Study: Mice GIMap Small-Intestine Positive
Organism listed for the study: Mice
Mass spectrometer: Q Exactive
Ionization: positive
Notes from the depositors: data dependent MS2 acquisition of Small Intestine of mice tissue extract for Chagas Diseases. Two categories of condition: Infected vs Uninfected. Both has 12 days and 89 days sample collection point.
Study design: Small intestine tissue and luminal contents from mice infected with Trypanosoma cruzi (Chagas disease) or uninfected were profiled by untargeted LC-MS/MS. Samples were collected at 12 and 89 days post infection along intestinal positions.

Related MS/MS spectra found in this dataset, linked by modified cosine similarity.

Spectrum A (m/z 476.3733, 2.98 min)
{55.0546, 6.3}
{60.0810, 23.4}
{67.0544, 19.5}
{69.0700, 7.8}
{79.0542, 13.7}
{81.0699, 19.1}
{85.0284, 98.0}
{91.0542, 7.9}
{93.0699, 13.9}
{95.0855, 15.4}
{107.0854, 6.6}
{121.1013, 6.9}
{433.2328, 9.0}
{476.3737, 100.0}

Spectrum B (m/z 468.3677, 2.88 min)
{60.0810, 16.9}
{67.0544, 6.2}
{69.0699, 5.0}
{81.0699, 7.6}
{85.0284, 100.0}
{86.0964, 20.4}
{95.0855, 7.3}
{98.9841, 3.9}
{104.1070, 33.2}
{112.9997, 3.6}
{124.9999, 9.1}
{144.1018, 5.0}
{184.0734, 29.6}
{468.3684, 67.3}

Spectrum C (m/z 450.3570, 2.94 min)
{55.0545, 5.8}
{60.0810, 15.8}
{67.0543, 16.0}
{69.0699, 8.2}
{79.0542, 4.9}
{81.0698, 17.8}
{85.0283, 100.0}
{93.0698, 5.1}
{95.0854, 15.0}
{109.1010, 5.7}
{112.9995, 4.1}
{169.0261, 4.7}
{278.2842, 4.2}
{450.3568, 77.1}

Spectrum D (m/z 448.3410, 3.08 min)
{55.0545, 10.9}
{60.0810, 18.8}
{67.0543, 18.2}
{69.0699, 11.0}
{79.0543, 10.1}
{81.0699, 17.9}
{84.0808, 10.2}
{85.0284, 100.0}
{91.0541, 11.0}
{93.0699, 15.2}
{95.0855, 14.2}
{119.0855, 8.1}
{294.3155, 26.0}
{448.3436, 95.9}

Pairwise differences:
A vs C: delta m/z 26.0164, +C2H2
A vs D: delta m/z 28.0323, +C2H4
B vs C: delta m/z 18.0107, +H2O

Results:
A: [M+H]+ of CAR 22:4, C29H49NO4 (rule-based lipid annotation).
C: Fragment formulas: 85.0283 C4H5O2+, 81.0698 C6H9+. acylcarnitine; CAR 20:3; C27H47NO4; [M+H]+. The chain is known only by its carbons and double bonds.
D: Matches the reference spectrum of CAR 20:4: C27H45NO4, ion [M+H]+.
B: Fragments are those of a acylcarnitine. Mass fits CAR 20:2;O, C27H49NO5, as [M+H]+. Only the carbons, unsaturation and extra oxygens of the chain are known.
